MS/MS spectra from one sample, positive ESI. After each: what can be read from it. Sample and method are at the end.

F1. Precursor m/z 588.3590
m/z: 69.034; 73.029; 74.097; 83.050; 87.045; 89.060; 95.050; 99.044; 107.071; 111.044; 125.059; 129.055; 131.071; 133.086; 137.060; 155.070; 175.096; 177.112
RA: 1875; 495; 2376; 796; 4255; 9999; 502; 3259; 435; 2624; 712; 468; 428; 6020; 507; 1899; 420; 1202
label: C4H5O+; C3H5O2+; -; C5H7O+; C4H7O2+; C4H9O2+; C6H7O+; C5H7O2+; C4H11O3+; C6H7O2+; C7H9O2+; C6H9O3+; C6H11O3+; C6H13O3+; C8H9O2+; C8H11O3+; -; C8H17O4+
Assignment: Composition C26H54NO13+; not identified further. (p = 0.93). Retention 211 s.

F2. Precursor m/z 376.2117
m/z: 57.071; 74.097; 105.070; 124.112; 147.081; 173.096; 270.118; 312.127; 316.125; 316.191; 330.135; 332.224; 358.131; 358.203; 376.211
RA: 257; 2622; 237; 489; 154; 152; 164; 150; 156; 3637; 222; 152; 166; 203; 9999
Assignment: Unknown. Retention 211 s.

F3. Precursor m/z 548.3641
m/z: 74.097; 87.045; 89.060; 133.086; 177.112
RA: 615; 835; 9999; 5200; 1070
label: -; C4H7O2+; C4H9O2+; C6H13O3+; C8H17O4+
Assignment: C24H54NO12+; most likely C24H50O12 as [M+NH4]+. No structure assigned. Likely class: Organooxygen compounds. (p = 0.94). Retention 212 s.
Structure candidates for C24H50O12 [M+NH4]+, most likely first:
  CCOCCOCCOCCOCCOCCOCCOCCOCCOCCOCCOCCO (in silico): 13%
  other: 87%

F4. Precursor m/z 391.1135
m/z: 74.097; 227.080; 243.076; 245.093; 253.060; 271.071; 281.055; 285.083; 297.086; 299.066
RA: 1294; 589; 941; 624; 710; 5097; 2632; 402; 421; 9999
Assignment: Unknown. Retention 212 s.

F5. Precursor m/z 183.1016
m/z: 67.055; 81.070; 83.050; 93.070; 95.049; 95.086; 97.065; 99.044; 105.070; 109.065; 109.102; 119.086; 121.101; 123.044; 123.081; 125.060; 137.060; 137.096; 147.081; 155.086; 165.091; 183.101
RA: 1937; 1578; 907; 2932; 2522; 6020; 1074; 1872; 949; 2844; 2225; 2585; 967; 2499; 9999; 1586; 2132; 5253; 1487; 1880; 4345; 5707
label: C5H7+; C6H9+; C5H7O+; C7H9+ (C3H6O3 lost); C6H7O+ (C4H8O2 lost); C7H11+ (C3H4O3 lost); C6H9O+ (C4H6O2 lost); C5H7O2+ (C5H8O lost); C8H9+ (C2H6O3 lost); C7H9O+ (C3H6O2 lost); C8H13+ (C2H2O3 lost); C9H11+ (CH2O2 + H2O lost); C9H13+ (CH2O3 lost); C7H7O2+ (C3H8O lost); C8H11O+ (C2H4O2 lost); C7H9O2+ (C3H6O lost); C8H9O2+ (C2H6O lost); C9H13O+ (CH2O2 lost); C10H11O+ (2 H2O lost); -; C10H13O2+ (H2O lost); precursor
Assignment: Composition C10H15O3+; not identified further. (p = 1.00). Retention 212 s.

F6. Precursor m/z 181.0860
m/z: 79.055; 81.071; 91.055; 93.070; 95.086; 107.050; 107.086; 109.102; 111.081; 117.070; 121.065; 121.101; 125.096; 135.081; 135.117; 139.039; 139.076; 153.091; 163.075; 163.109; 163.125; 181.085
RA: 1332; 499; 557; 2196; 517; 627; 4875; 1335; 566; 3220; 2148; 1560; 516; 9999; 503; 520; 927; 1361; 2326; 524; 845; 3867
label: C6H7+; C6H9+; C7H7+ (C3H6O3 lost); C7H9+ (C3H4O3 lost); C7H11+ (C3H2O3 lost); C7H7O+ (C3H6O2 lost); C8H11+ (C2H2O3 lost); C8H13+ (C2O3 lost); C7H11O+ (C3H2O2 lost); C9H9+ (CH2O2 + H2O lost); C8H9O+ (C2H4O2 lost); -; C8H13O+ (C2O2 lost); C9H11O+ (CH2O2 lost); -; C7H7O3+ (C3H6 lost); C8H11O2+ (C2H2O lost); C9H13O2+ (CO lost); C10H11O2+ (H2O lost); -; -; precursor
Assignment: Composition C10H13O3+; not identified further. (p = 1.00). Retention 214 s.

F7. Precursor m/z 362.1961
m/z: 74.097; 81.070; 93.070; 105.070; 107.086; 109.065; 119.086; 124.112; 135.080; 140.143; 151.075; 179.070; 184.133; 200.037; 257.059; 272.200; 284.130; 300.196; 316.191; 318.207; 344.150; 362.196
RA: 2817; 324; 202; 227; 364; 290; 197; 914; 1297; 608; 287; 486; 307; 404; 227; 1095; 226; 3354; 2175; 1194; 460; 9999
label: C4H12N+; C6H9+; C7H9+; C8H9+; C8H11+; C7H9O+; C9H11+; C8H14N+; C9H11O+; C9H18N+; C9H11O2+; C10H11O3+; C10H18NO2+; -; -; -; C17H18NO3+ (C3H10O2 lost); C19H26NO2+ (CH2O3 lost); C19H26NO3+ (CH2O2 lost); C19H28NO3+ (CO2 lost); -; precursor
Assignment: C20H28NO5+; most likely C20H27NO5 as [M+H]+. No structure assigned. (p = 0.77). Retention 215 s.

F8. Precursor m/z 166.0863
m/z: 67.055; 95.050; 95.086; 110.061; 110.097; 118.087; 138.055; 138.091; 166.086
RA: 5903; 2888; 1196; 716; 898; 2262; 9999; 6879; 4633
label: C5H7+ (C4H5NO2 lost); C6H7O+ (C3H5NO lost); C7H11+ (C2HNO2 lost); C6H8NO+ (C3H4O lost); C7H12N+ (C2O2 lost); -; C7H8NO2+ (C2H4 lost); C8H12NO+ (CO lost); precursor
Assignment: Composition C9H12NO2+; not identified further. (p = 0.99). Retention 220 s.

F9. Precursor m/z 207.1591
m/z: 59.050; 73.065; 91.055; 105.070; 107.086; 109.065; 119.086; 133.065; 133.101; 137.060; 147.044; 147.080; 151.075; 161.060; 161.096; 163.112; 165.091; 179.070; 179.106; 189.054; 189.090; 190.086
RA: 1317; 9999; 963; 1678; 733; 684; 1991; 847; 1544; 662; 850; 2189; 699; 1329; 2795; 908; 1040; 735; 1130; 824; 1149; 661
label: C3H7O+; C4H9O+; C7H7+; C8H9+; C8H11+; C7H9O+ (C3H14O3 lost); C9H11+ (CH12O4 lost); -; -; -; -; -; -; -; -; -; -; -; -; -; -; -
Assignment: C10H23O4+; most likely C10H22O4 as [M+H]+. No structure assigned. (p = 0.93). Retention 220 s.
Structure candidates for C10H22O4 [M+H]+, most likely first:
  COCC(C)OCC(C)OCC(C)O: 23%
  2-[2-(2-methoxypropoxy)propoxy]propan-1-ol, COC(C)COC(C)COC(C)CO: 3%
  other: 74%

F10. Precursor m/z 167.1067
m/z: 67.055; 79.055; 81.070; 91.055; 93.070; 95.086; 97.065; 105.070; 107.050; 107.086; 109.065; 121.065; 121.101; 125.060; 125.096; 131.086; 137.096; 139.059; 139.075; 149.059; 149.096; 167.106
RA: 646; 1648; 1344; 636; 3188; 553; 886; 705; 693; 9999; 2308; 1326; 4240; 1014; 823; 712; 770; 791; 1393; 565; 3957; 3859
label: C5H7+; C6H7+ (C4H8O2 lost); C6H9+ (C4H6O2 lost); C7H7+ (C3H8O2 lost); C7H9+ (C3H6O2 lost); C7H11+ (C3H4O2 lost); C6H9O+ (C4H6O lost); C8H9+ (C2H6O2 lost); C7H7O+ (C3H8O lost); C8H11+ (C2H4O2 lost); C7H9O+ (C3H6O lost); C8H9O+ (C2H6O lost); C9H13+ (CH2O2 lost); C7H9O2+ (C3H6 lost); C8H13O+ (C2H2O lost); C10H11+ (2 H2O lost); C9H13O+ (CH2O lost); -; C8H11O2+ (C2H4 lost); -; C10H13O+ (H2O lost); precursor
Assignment: Composition C10H15O2+; not identified further. (p = 1.00). Retention 221 s.

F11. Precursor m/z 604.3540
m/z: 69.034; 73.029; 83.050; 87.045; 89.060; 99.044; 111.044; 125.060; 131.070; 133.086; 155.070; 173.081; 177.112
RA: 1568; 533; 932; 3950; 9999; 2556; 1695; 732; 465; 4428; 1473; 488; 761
label: C4H5O+; C3H5O2+; C5H7O+; C4H7O2+; C4H9O2+; C5H7O2+; C6H7O2+; C7H9O2+; C6H11O3+; C6H13O3+; C8H11O3+; C8H13O4+; C8H17O4+
Assignment: C26H54NO14+; most likely C26H50O14 as [M+NH4]+. No structure assigned. (p = 0.96). Retention 222 s.

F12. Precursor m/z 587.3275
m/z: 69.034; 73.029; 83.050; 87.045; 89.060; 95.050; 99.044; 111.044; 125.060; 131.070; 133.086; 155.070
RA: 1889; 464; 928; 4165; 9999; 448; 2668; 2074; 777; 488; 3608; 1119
label: C4H5O+; C3H5O2+; C5H7O+; C4H7O2+; C4H9O2+; C6H7O+; C5H7O2+; C6H7O2+; C7H9O2+; C6H11O3+; C6H13O3+; C8H11O3+
Assignment: Composition C26H51O14+; not identified further. (p = 0.97). Retention 222 s.

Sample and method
Source given for the study: environmental samples
Instrument: Q Exactive HF
Preparation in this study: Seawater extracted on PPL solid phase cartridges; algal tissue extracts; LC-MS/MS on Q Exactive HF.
Material: seawater dissolved organic matter
Water position: Mid_water
Extract: PPL solid phase extraction
Setting: kelp forest site 1
Study: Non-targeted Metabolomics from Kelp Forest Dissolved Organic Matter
Tags: Dissolved Organic Matter, DOM, Metabolomics, Kelp, Algae
